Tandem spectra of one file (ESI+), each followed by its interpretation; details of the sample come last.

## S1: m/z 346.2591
76.040 : 999 C2H6NO2+, 81.070 : 188 C6H9+, 93.070 : 60 C7H9+, 95.086 : 259 C7H11+, 97.101 : 45 C7H13+, 107.086 : 50 C8H11+, 109.101 : 144 C8H13+, 119.086 : 48 C9H11+, 121.101 : 118 C9H13+, 123.117 : 62 C9H15+
133.101 : 62 C10H13+, 135.117 : 125 C10H15+, 147.117 : 53 C11H15+, 161.133 : 60 C12H17+, 217.195 : 199 C16H25+, 235.206 : 213 C16H27O+, 310.238 : 392 C18H32NO3+ loss of 2 H2O, 328.248 : 63 C18H34NO4+ loss of H2O
-> Ion C18H36NO5+, likely [M+H]+ of C18H35NO5; structure open. Likely class: Carboxylic acids and derivatives. (p = 0.98). It comes off at 449 s.

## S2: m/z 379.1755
95.086 : 216 C7H11+, 107.086 : 238 C8H11+, 119.086 : 212 C9H11+, 145.101 : 246 C11H13+, 157.102 : 266 C12H13+, 159.117 : 217 C12H15+, 171.117 : 232 C13H15+, 255.138 : 240 C17H19O2+, 269.154 : 294 C18H21O2+, 273.148 : 265 C17H21O3+
287.165 : 278 C18H23O3+ loss of C2H4O4, 297.149 : 315 C19H21O3+ loss of CH6O4, 301.143 : 233 C18H21O4+ loss of C2H6O3, 315.159 : 611 C19H23O4+ loss of CH2O2 + H2O, 333.170 : 393 C19H25O5+ loss of CH2O2, 343.154 : 407 C20H23O5+ loss of 2 H2O, 361.165 : 616 C20H25O6+ loss of H2O, 379.175 : 999 precursor
-> Ion C20H27O7+, likely [M+H]+ of C20H26O7; structure open. (p = 0.91). It comes off at 451 s.

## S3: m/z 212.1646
79.054 : 85 C6H7+, 81.070 : 316 C6H9+, 83.086 : 416 C6H11+, 93.070 : 329 C7H9+, 95.086 : 146 C7H11+, 97.065 : 146 C6H9O+, 100.076 : 104 C5H10NO+, 107.086 : 267 C8H11+, 109.101 : 102 C8H13+, 111.080 : 137 C7H11O+
114.091 : 94 C6H12NO+ loss of C6H10O, 121.101 : 167 C9H13+ loss of C3H9NO2, 149.133 : 681 C11H17+ loss of CH5NO2, 159.117 : 122 C12H15+ loss of 2 H2O + NH3, 166.159 : 947 C11H20N+ loss of CH2O2, 167.143 : 207 C11H19O+ loss of CH3NO, 184.170 : 140 C11H22NO+ loss of CO, 212.165 : 999 precursor
-> Ion formula C12H22NO2+; adduct and structure open. (p = 1.00). It comes off at 452 s.

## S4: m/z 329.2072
126.079 : 163, 175.108 : 82 C7H15N2O3+, 185.092 : 999 C8H13N2O3+, 203.103 : 165 C8H15N2O4+
-> Formula only (level 4): C16H28N2O5, [M+H]+. It comes off at 452 s.

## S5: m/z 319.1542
83.086 : 213 C6H11+, 113.060 : 274 C6H9O2+, 129.055 : 192 C6H9O3+, 145.101 : 192 C11H13+, 147.065 : 202 C6H11O4+, 157.101 : 233 C12H13+, 171.117 : 222 C13H15+, 185.133 : 217 C14H17+, 200.192 : 270, 213.128 : 239 C15H17O+
227.143 : 267 C16H19O+ loss of C2H4O4, 245.154 : 245 C16H21O2+ loss of C2H2O3, 255.138 : 300 C17H19O2+ loss of CH2O2 + H2O, 273.149 : 454 C17H21O3+ loss of CH2O2, 283.169 : 192, 301.144 : 476 C18H21O4+ loss of H2O, 301.180 : 348, 319.154 : 999 precursor
-> Ion formula C18H23O5+; adduct and structure open. (p = 1.00). It comes off at 454 s.

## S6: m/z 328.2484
76.040 : 999 C2H6NO2+, 81.070 : 215 C6H9+, 93.070 : 103 C7H9+, 95.086 : 283 C7H11+, 107.085 : 85 C8H11+, 109.101 : 178 C8H13+, 119.086 : 87 C9H11+, 121.101 : 131 C9H13+, 123.117 : 80 C9H15+, 133.101 : 77 C10H13+
135.117 : 126 C10H15+, 147.117 : 78 C11H15+, 161.132 : 84 C12H17+, 217.195 : 205 C16H25+, 235.206 : 197 C16H27O+ loss of C2H7NO3, 293.139 : 93, 310.238 : 312 C18H32NO3+ loss of H2O, 311.149 : 66
-> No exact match. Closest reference: 3-hydroxytetradecanoyl glycine, CCCCCCCCCCCC(O)CC(=O)NCC(=O)O ([M+H]+ 302.2326), shifted by +26.0157 (+C2H2). 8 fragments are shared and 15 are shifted. That gives C18H33NO4 ([M+H]+). Most simply C2H2 more (two carbons and a double bond), position undetermined. Treat the relationship as a lead only. It comes off at 454 s.

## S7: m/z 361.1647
107.086 : 101 C8H11+, 119.086 : 104 C9H11+, 145.101 : 105 C11H13+, 157.101 : 106 C12H13+, 173.096 : 130 C12H13O+, 213.127 : 117 C15H17O+, 223.149 : 100 C17H19+, 251.143 : 101 C18H19O+, 255.138 : 166 C17H19O2+, 269.154 : 210 C18H21O2+ loss of C2H4O4
287.165 : 114 C18H23O3+ loss of C2H2O3, 297.149 : 274 C19H21O3+ loss of CH2O2 + H2O, 297.185 : 128, 315.159 : 266 C19H23O4+ loss of CH2O2, 325.144 : 170 C20H21O4+ loss of 2 H2O, 343.154 : 352 C20H23O5+ loss of H2O, 343.192 : 152, 361.164 : 999 precursor
-> Ion formula C20H25O6+; adduct and structure open. (p = 1.00). It comes off at 455 s.

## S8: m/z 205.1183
86.060 : 999 C4H8NO+, 97.101 : 52 C7H13+, 100.076 : 121 C5H10NO+, 112.076 : 69 C6H10NO+ loss of C2H7NO3, 129.115 : 406, 141.115 : 53, 205.121 : 71
-> Ion C8H17N2O4+, likely [M+H]+ of C8H16N2O4; structure open. (p = 0.93). It comes off at 456 s.
Chance of each structure for C8H16N2O4 [M+H]+: (8-amino-8-oxooctyl) nitrate, NC(=O)CCCCCCCO[N+](=O)[O-] 0.18; not listed 0.82

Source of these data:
Source given for the study: environmental samples
Mass spectrometer: Q Exactive
Study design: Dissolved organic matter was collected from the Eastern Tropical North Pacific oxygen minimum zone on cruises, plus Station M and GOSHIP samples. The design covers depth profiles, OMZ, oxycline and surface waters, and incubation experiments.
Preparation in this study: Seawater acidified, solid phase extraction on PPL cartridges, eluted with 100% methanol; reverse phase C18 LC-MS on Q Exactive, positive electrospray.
Extract: solid phase extraction (PPL), methanol
Material: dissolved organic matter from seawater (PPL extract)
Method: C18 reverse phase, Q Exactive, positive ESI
Dataset: Lab ETNP 2017 and 2018
